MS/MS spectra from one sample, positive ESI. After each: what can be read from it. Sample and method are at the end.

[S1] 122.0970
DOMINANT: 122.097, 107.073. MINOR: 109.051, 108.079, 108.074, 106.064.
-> Ion C8H12N+, likely [M+H]+ of C8H11N; structure open. Retention time: 64 s. Energy setting: 15.
Chance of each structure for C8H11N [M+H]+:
- 30% N,N-Dimethylaniline, CN(C)c1ccccc1
- 6% N,4-dimethylaniline, CNc1ccc(C)cc1
- 3% N,3-dimethylaniline, CNc1cccc(C)c1
- 3% N,2-dimethylaniline, CNc1ccccc1C
- 58% none of these

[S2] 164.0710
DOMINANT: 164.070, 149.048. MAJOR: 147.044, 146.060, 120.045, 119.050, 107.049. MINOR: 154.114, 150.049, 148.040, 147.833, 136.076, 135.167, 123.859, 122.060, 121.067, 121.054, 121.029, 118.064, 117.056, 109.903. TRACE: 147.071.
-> Main product ions: 146.060 C9H8NO+, 119.050 C8H7O+. Ion C9H10NO2+, likely [M+H]+ of C9H9NO2; structure open. Retention time: 178 s. Energy setting: 15.

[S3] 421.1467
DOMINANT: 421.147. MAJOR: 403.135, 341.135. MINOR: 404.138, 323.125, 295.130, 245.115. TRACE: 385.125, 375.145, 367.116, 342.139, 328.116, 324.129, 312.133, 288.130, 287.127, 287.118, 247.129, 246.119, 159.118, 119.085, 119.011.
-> Peaks explained: 403.135 C19H24NaO8+, 341.135 C18H22NaO5+, 245.115 C13H18NaO3+. Ion C19H26NaO9+, likely [M+Na]+ of C19H26O9; structure open. Retention time: 215 s. Energy setting: 15.

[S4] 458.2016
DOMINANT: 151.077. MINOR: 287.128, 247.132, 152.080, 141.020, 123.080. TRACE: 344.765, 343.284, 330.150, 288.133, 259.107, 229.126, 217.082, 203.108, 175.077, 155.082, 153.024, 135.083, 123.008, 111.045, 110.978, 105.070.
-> Ion C21H32NO10+, likely [M+NH4]+ of C21H28O10; structure open. Retention time: 313 s. Energy setting: 15.
Chance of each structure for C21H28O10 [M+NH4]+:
- 45% gamma-CEHC glucuronide, Cc1c(OC2OC(C(=O)O)C(O)C(O)C2O)cc2c(c1C)OC(C)(CCC(=O)O)CC2
- 55% none of these

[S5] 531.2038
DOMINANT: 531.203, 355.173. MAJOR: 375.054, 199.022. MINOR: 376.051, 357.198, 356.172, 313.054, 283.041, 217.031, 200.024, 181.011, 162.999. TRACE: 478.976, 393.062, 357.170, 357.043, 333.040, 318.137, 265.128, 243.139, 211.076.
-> Ion C22H36NaO13+, likely [M+Na]+ of C22H36O13; structure open. Retention time: 361 s. Energy setting: 15.

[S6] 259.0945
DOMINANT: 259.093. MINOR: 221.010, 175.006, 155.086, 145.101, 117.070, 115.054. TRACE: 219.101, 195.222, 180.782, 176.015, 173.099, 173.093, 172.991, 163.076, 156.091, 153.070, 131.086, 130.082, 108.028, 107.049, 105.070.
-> Composition C13H16NaO4+; not identified further. Another ion of the same compound would help confirm this. Retention time: 374 s. Energy setting: 15.

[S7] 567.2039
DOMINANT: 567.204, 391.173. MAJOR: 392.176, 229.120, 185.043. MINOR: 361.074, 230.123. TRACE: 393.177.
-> Ion C25H36NaO13+, likely [M+Na]+ of C25H36O13; structure open. Retention time: 394 s. Energy setting: 15.

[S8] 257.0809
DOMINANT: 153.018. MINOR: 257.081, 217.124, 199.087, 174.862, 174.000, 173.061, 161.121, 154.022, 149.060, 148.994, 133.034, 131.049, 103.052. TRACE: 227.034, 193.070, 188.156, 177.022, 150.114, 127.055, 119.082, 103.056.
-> Peaks explained: 173.061 C11H9O2+, 153.018 C7H5O4+, 149.060 C9H9O2+, 131.049 C9H7O+. Composition C15H13O4+; not identified further. Retention time: 444 s. Energy setting: 15.
Chance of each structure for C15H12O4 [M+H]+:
- 24% Pinocembrin, O=C1CC(c2ccccc2)Oc2cc(O)cc(O)c21
- 76% none of these

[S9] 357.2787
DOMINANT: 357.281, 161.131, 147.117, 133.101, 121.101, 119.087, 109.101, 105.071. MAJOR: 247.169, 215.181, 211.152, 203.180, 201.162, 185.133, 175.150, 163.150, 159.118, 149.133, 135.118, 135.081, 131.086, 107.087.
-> Composition C24H37O2+; not identified further. Retention time: 483 s. Energy setting: 15.

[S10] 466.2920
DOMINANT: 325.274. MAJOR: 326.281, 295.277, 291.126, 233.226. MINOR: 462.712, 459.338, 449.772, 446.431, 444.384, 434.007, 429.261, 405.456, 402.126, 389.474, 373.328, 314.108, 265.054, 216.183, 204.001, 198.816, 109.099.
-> LPE 17:1, C22H44NO7P, [M+H]+; lysophosphatidylethanolamine by its class-specific fragments. Retention time: 504 s. Energy setting: 15.

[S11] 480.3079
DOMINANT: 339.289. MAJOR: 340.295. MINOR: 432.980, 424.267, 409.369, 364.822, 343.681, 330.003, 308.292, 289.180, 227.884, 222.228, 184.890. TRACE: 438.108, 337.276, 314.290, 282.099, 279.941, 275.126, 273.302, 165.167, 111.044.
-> lysophosphatidylethanolamine; LPE 18:1; C23H46NO7P; [M+H]+. Retention time: 517 s. Energy setting: 15.

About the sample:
Acquired on: Waters SYNAPT G2-S
